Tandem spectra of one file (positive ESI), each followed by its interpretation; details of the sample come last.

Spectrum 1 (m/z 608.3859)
strong (>30%): 89.0592 [C4H9O2+] 133.0854 [C6H13O3+]
medium (5-30%): 87.0436 [C4H7O2+] 107.0699 131.0697 177.1115 [C8H17O4+]
[M+NH4]+ of C26H54O14. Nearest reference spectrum HO-PEG13-OH, OCCOCCOCCOCCOCCOCCOCCOCCOCCOCCOCCOCCOCCO; the fit is partial, so an isomer is as likely. RT 4.1 min.

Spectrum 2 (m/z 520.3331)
strong (>30%): 89.0592 [C4H9O2+ (piece *CCOCCO)] 133.0854 [C6H13O3+ (piece *CCOCCOCCO)]
medium (5-30%): 87.0436 [C4H7O2+] 107.0698 131.0696 [C6H11O3+] 177.1117 [C8H17O4+ (piece *CCOCCOCCOCCO)]
undecaethylene glycol, C22H46O12, [M+NH4]+, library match (level 2). SMILES OCCOCCOCCOCCOCCOCCOCCOCCOCCOCCOCCO. RT 3.8 min.

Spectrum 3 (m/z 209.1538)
strong (>30%): 209.1534 [C13H21O2+ precursor]
medium (5-30%): 95.0850 [C7H11+] 109.1007 [C8H13+] 133.1007 [C10H13+] 135.1163 [C10H15+] 149.0957 [C10H13O+] 149.1320 [C11H17+] 151.1112 [C10H15O+] 153.0905 [C9H13O2+] 167.1062 [C10H15O2+] 173.1321 [C13H17+] 177.1269 [C12H17O+] 191.1425 [C13H19O+]
weak (<5%): 93.0693 [C7H9+] 97.0643 [C6H9O+] 107.0851 [C8H11+] 121.1006 [C9H13+] 123.1165 [C9H15+] 125.0956 [C8H13O+] 131.0846 [C10H11+] 135.0800 [C9H11O+] 145.1006 [C11H13+] 147.1165 [C11H15+] 149.0593 163.1114 [C11H15O+] 163.1476 [C12H19+] 167.1423 [C11H19O+] 191.1060
Composition C13H21O2+; not identified further. RT 4.7 min.

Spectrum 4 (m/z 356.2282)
strong (>30%): 117.0542 [C5H9O3+]
medium (5-30%): 89.0593 [C4H9O2+] 115.0751 [C6H11O2+] 133.0854 [C6H13O3+] 161.0806 [C7H13O4+] 177.1117 [C8H17O4+] 311.1696 [C13H27O8+]
weak (<5%): 130.0858
Ion C15H34NO8+, likely [M+NH4]+ of C15H30O8; structure open. RT 3.4 min.
Candidates for C15H30O8 [M+NH4]+, with the chance of each: 30% CCOCCOCCOCCOCCOCCOCC(=O)OC; 4% CCOC(=O)CCOCCOCCOCCOCCOCCO; 66% something else

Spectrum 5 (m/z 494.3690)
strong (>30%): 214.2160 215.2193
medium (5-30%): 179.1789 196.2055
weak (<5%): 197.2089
Not annotated. RT 3.9 min.

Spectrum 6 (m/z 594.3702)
strong (>30%): 89.0591 [C4H9O2+] 133.0853 [C6H13O3+]
medium (5-30%): 87.0435 [C4H7O2+] 101.0591 [C5H9O2+] 145.0851 [C7H13O3+] 177.1114 [C8H17O4+]
weak (<5%): 107.0695 [C4H11O3+]
Ion C25H56NO14+, likely [M+NH4]+ of C25H52O14; structure open. Class: Glycerolipids. RT 3.8 min.
Candidates for C25H52O14 [M+NH4]+, with the chance of each: 7% OCCOCCOCCOCCOCCOCCOCC(O)COCCOCCOCCOCCOCCO (in silico); 5% OCCOCCOCCOCCOCCOCCOCCOCCOCCOCCOCCOCC(O)CO (in silico); 4% COC(O)COCCOCCOCCOCCOCCOCCOCCOCCOCCOCCOCCO; 3% OCCOCCOCCOCCOCCOCCOCCOCC(O)COCCOCCOCCOCCO (in silico); 81% something else

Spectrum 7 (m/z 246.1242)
strong (>30%): 204.1127 [C11H14N3O+] 228.1127 [C13H14N3O+]
medium (5-30%): 83.0600 [C4H7N2+] 104.0490 [C7H6N+] 229.1159 246.1243 [C13H16N3O2+ precursor]
4-Acetamidoantipyrine, C13H15N3O2, [M+H]+, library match (level 2). SMILES CC(=O)Nc1c(C)n(C)n(-c2ccccc2)c1=O. RT 3.0 min.

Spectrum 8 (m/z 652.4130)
strong (>30%): 89.0592 [C4H9O2+] 133.0854 [C6H13O3+]
medium (5-30%): 87.0435 [C4H7O2+] 107.0704 131.0702 [C6H11O3+] 177.1115 [C8H17O4+]
Level 3: C28H58O15 | [M+NH4]+ | HO-PEG14-OH or isomer | C(O)COCCOCCOCCOCCOCCOCCOCCOCCOCCOCCOCCOCCOCCO. RT 4.3 min.

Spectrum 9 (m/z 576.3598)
strong (>30%): 89.0592 [C4H9O2+] 117.0541 [C5H9O3+] 133.0854 [C6H13O3+]
medium (5-30%): 161.0802 [C7H13O4+] 177.1117 [C8H17O4+]
weak (<5%): 59.0487 [C3H7O+] 87.0437 [C4H7O2+] 118.0574
Ion C25H54NO13+, likely [M+NH4]+ of C25H50O13; structure open. RT 4.5 min.
Candidates for C25H50O13 [M+NH4]+, with the chance of each: 29% CCOCCOCCOCCOCCOCCOCCOCCOCCOCCOCCOCC(=O)OC; 6% CCOC(=O)CCOCCOCCOCCOCCOCCOCCOCCOCCOCCOCCO; 65% something else

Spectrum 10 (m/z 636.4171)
strong (>30%): 89.0592 [C4H9O2+] 133.0855 [C6H13O3+]
medium (5-30%): 87.0436 [C4H7O2+] 107.0697 [C4H11O3+] 131.0700 [C6H11O3+] 134.0887 177.1117 [C8H17O4+] 319.1280
weak (<5%): 90.0626 196.0965 [C10H14NO3+] 315.1340
Ion C28H62NO14+, likely [M+NH4]+ of C28H58O14; structure open. RT 4.2 min.
Candidates for C28H58O14 [M+NH4]+, with the chance of each: 19% CCOCCOCCOCCOCCOCCOCCOCCOCCOCCOCCOCCOCCOCCO; 13% OCCOCCOCCOCCOCCOCCOCCCCOCCOCCOCCOCCOCCOCCO (in silico); 68% something else

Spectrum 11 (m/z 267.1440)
strong (>30%): 117.0541 [C5H9O3+]
medium (5-30%): 59.0488 [C3H7O+] 89.0592 [C4H9O2+] 115.0748 [C6H11O2+] 133.0854 [C6H13O3+]
weak (<5%): 103.0748 [C5H11O2+]
Composition C11H23O7+; not identified further. RT 3.0 min.

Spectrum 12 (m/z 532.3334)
strong (>30%): 89.0592 [C4H9O2+] 117.0540 [C5H9O3+] 133.0853 [C6H13O3+]
medium (5-30%): 84.0804 87.0437 [C4H7O2+] 101.0593 [C5H9O2+] 115.0754 [C6H11O2+] 130.0861 156.0763 158.1165 [C8H16NO2+] 161.0803 [C7H13O4+] 175.0965 [C8H15O4+] 177.1118 [C8H17O4+] 263.0908 [C14H15O5+] 334.1999 486.2435 514.2162
weak (<5%): 147.1012 [C7H15O3+]
Ion C23H50NO12+, likely [M+NH4]+ of C23H46O12; structure open. Class: Carboxylic acids and derivatives. RT 4.3 min.
Candidates for C23H46O12 [M+NH4]+, with the chance of each: 30% CCOCCOCCOCCOCCOCCOCCOCCOCCOCCOCC(=O)OC; 8% CCOC(=O)CCOCCOCCOCCOCCOCCOCCOCCOCCOCCO; 62% something else

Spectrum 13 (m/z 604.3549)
strong (>30%): 87.0435 [C4H7O2+] 89.0592 [C4H9O2+] 99.0435 [C5H7O2+] 133.0853 [C6H13O3+] 155.0697 [C8H11O3+]
medium (5-30%): 69.0330 [C4H5O+] 83.0487 [C5H7O+] 107.0697 [C4H11O3+] 111.0435 [C6H7O2+] 125.0593 [C7H9O2+] 129.0541 [C6H9O3+] 131.0698 [C6H11O3+] 137.0589 [C8H9O2+] 151.0959 [C6H15O4+] 173.0802 [C8H13O4+] 175.0961 [C8H15O4+] 177.1115 [C8H17O4+] 195.1222 [C8H19O5+] 199.0955 [C10H15O4+] 239.1478 [C10H23O6+] 243.1224 [C12H19O5+] 287.1488 [C14H23O6+]
weak (<5%): 117.0898 [C6H13O2+] 217.1053 [C10H17O5+] 261.1324 [C12H21O6+] 305.1595 331.1752
Ion C26H54NO14+, likely [M+NH4]+ of C26H50O14; structure open. RT 3.9 min.

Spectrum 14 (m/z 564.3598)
strong (>30%): 89.0592 [C4H9O2+] 133.0854 [C6H13O3+]
medium (5-30%): 87.0434 [C4H7O2+] 107.0697 177.1116 [C8H17O4+]
weak (<5%): 131.0695 [C6H11O3+]
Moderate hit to dodecaethylene glycol, OCCOCCOCCOCCOCCOCCOCCOCCOCCOCCOCCOCCO; C24H50O13 as [M+NH4]+. The formula is firmer than the structure. RT 4.0 min.

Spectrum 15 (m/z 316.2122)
strong (>30%): 130.0857 [C6H12NO2+] 316.2124 [C16H30NO5+ precursor]
medium (5-30%): 112.0751 [C6H10NO+] 280.1901 [C16H26NO3+] 298.2005 [C16H28NO4+]
weak (<5%): 101.0594 [C5H9O2+] 144.1011 [C7H14NO2+] 154.0851 [C8H12NO2+] 198.1474 [C11H20NO2+] 216.1588 [C11H22NO3+]
Best ion formula, uncertain: C16H30NO5+. RT 3.7 min.

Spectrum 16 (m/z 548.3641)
strong (>30%): 89.0592 [C4H9O2+] 133.0854 [C6H13O3+]
medium (5-30%): 87.0436 [C4H7O2+] 90.0625 107.0697 [C4H11O3+] 134.0887 177.1115 [C8H17O4+]
weak (<5%): 131.0698 [C6H11O3+]
Ion C24H54NO12+, likely [M+NH4]+ of C24H50O12; structure open. RT 3.8 min.
Candidates for C24H50O12 [M+NH4]+, with the chance of each: 13% CCOCCOCCOCCOCCOCCOCCOCCOCCOCCOCCOCCO (in silico); 87% something else

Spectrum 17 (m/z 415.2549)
strong (>30%): 89.0592 [C4H9O2+] 133.0855 [C6H13O3+]
medium (5-30%): 87.0437 [C4H7O2+] 90.0625 107.0699 [C4H11O3+] 134.0888 177.1118 [C8H17O4+]
C18H38O10, [M+H]+: Nonaethylene glycol or an isomer (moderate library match). OCCOCCOCCOCCOCCOCCOCCOCCOCCO. RT 3.4 min.

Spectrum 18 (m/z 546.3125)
strong (>30%): 103.0385 [C4H7O3+] 117.0541 [C5H9O3+]
medium (5-30%): 89.0594 [C4H9O2+] 103.0746 [C5H11O2+] 133.0854 [C6H13O3+] 147.0650 [C6H11O4+] 161.0805 [C7H13O4+]
weak (<5%): 59.0490 [C3H7O+]
Ion C23H48NO13+, likely [M+NH4]+ of C23H44O13; structure open. RT 4.4 min.
Candidates for C23H44O13 [M+NH4]+, with the chance of each: 13% CCOC(=O)COCCOCCOCCOCCOCCOCCOCCOCCOCC(=O)OC (in silico); 8% COC(=O)CCOCCOCCOCCOCCOCCOCCOCCOCCOCC(=O)OC; 6% COC(=O)COCCOCCOCCOCCOCCOCCOCCOCCOCCOC(C)=O; 4% CCOC(=O)CCOCCOCCOCCOCCOCCOCCOCCOCCOCC(=O)O; 3% COC(=O)CCOCCOCCOCCOCCOCCOCCOCCOCCOCCC(=O)O; 66% something else

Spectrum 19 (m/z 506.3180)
strong (>30%): 89.0592 [C4H9O2+] 133.0853 [C6H13O3+] 212.2003 [C13H26NO+]
medium (5-30%): 87.0436 [C4H7O2+] 101.0591 [C5H9O2+] 115.0746 [C6H11O2+] 130.0854 145.0854 [C7H13O3+] 177.1115 [C8H17O4+] 182.1280 195.1220 [C8H19O5+]
weak (<5%): 151.0956 [C6H15O4+] 189.1111 [C9H17O4+] 195.1735 [C13H23O+] 239.1475 [C10H23O6+] 460.2036
Composition C21H48NO12+; not identified further. RT 3.4 min.

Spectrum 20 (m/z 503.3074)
strong (>30%): 89.0592 [C4H9O2+ (piece *CCOCCO)] 133.0854 [C6H13O3+ (piece *CCOCCOCCO)]
medium (5-30%): 87.0436 [C4H7O2+] 107.0698 [C4H11O3+ (piece *OCCOCCO)] 134.0887 177.1116 [C8H17O4+ (piece *CCOCCOCCOCCO)]
weak (<5%): 90.0624
[M+H]+, C22H46O12, OCCOCCOCCOCCOCCOCCOCCOCCOCCOCCOCCO, undecaethylene glycol [level 2]. RT 3.9 min.

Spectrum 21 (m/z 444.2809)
strong (>30%): 117.0541 [C5H9O3+] 133.0855 [C6H13O3+]
medium (5-30%): 70.0647 89.0593 [C4H9O2+] 130.0858 161.0804 [C7H13O4+] 177.1117 [C8H17O4+]
weak (<5%): 118.0574
Ion C19H42NO10+, likely [M+NH4]+ of C19H38O10; structure open. Class: Carboxylic acids and derivatives. RT 3.9 min.
Candidates for C19H38O10 [M+NH4]+, with the chance of each: 30% CCOC(=O)CCOCCOCCOCCOCCOCCOCCOCCO; 22% CCOCCOCCOCCOCCOCCOCCOCCOCC(=O)OC; 48% something else

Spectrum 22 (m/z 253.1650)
strong (>30%): 89.0592 [C4H9O2+] 103.0749 [C5H11O2+ (piece *CCOCCOC)] 133.0855 [C6H13O3+]
medium (5-30%): 59.0488 [C3H7O+] 147.1012 [C7H15O3+ (piece *CCOCCOCCOC)] 253.1613 [C11H25O6+ precursor]
weak (<5%): 177.1118 [C8H17O4+]
C11H24O6, seen as [M+H]+. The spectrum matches 2,5,8,11,14-Pentaoxahexadecan-16-ol, COCCOCCOCCOCCOCCO (MSI level 2). RT 3.0 min.

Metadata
Source given for the study: environmental samples
Instrument: LTQ Orbitrap Elite
Material: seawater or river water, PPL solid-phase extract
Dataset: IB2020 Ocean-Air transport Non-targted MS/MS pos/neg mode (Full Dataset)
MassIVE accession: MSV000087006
